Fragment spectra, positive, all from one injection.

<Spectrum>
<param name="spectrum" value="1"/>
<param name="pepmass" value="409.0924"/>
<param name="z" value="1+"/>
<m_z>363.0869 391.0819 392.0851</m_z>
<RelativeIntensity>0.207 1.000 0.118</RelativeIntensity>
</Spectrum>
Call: Best ion formula, uncertain: C22H17O8+. It comes off at 329 s.
Peak assignments: 391.0819 = C22H15O7+ (H2O lost); 363.0869 = C21H15O6+ (CH2O2 lost)

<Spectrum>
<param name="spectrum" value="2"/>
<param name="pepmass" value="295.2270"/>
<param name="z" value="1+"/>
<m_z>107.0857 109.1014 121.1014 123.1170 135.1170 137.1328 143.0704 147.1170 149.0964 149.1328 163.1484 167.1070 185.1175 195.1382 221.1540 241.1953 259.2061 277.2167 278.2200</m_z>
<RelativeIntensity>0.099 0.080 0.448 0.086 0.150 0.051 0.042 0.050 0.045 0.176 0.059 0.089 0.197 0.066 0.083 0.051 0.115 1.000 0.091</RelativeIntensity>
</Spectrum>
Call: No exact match. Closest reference: FA 18:3 ([M+H-H2O]+ 261.2213), shifted by +34.0055 (+H2O2). (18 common, 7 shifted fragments) Ion formula C18H31O3+. The scaffold is a hypothesis. It comes off at 334 s.
Peak assignments: 277.2167 = C18H29O2+ (H2O lost); 221.1540 = C14H21O2+ (C4H10O lost); 195.1382 = C12H19O2+ (C6H12O lost); 185.1175 = C10H17O3+ (C8H14 lost); 167.1070 = C10H15O2+ (C8H16O lost); 163.1484 = C12H19+ (C6H12O3 lost); 149.1328 = C11H17+ (C7H14O3 lost); 149.0964 = C10H13O+ (C8H18O2 lost); 147.1170 = C11H15+ (C7H16O3 lost); 143.0704 = C7H11O3+ (C11H20 lost); 137.1328 = C10H17+ (C8H14O3 lost); 135.1170 = C10H15+ (C8H16O3 lost); 123.1170 = C9H15+ (C9H16O3 lost); 121.1014 = C9H13+ (C9H18O3 lost); 109.1014 = C8H13+ (C10H18O3 lost); 107.0857 = C8H11+ (C10H20O3 lost)

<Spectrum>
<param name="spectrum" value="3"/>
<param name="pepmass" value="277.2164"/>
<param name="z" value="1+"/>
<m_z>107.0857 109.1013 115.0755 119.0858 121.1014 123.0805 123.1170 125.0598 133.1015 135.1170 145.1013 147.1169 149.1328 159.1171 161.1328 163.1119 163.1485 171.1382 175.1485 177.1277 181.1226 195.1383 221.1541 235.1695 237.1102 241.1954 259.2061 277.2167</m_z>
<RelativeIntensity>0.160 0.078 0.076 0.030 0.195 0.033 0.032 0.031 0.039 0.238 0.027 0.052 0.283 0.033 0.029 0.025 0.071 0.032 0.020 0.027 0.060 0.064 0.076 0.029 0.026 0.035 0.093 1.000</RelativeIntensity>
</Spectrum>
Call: Ion formula C18H29O2+; adduct and structure open. Possibly an in-source product of scan 2. It comes off at 335 s.
Peak assignments: 277.2167 = C18H29O2+ precursor; 259.2061 = C18H27O+ (H2O lost); 241.1954 = C18H25+ (2 H2O lost); 235.1695 = C15H23O2+ (C3H6 lost); 221.1541 = C14H21O2+ (C4H8 lost); 195.1383 = C12H19O2+ (C6H10 lost); 181.1226 = C11H17O2+ (C7H12 lost); 177.1277 = C12H17O+ (C6H12O lost); 175.1485 = C13H19+ (C5H10O2 lost); 171.1382 = C10H19O2+ (C8H10 lost); 163.1485 = C12H19+ (C6H10O2 lost); 163.1119 = C11H15O+ (C7H14O lost); 161.1328 = C12H17+ (C6H12O2 lost); 159.1171 = C12H15+ (C6H14O2 lost); 149.1328 = C11H17+ (C7H12O2 lost); 147.1169 = C11H15+ (C7H14O2 lost); 145.1013 = C11H13+ (C7H16O2 lost); 135.1170 = C10H15+ (C8H14O2 lost); 133.1015 = C10H13+ (C8H16O2 lost); 125.0598 = C7H9O2+ (C11H20 lost); 123.1170 = C9H15+ (C9H14O2 lost); 123.0805 = C8H11O+ (C10H18O lost); 121.1014 = C9H13+ (C9H16O2 lost); 119.0858 = C9H11+ (C9H18O2 lost); 115.0755 = C6H11O2+ (C12H18 lost); 109.1013 = C8H13+ (C10H16O2 lost); 107.0857 = C8H11+ (C10H18O2 lost)

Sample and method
Organism or sample type: Streptomyces sp.
MS platform: Q Exactive
Preparation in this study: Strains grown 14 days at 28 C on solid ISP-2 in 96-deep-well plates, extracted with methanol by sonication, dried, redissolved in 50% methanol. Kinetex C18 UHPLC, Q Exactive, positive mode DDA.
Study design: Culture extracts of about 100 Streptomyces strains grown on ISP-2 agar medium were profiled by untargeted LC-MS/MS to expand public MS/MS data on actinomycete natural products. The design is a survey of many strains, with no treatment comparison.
Extract: methanol
Material: culture extract
Method: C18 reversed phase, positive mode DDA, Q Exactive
Time: 14 days
Medium: ISP-2 agar
Study: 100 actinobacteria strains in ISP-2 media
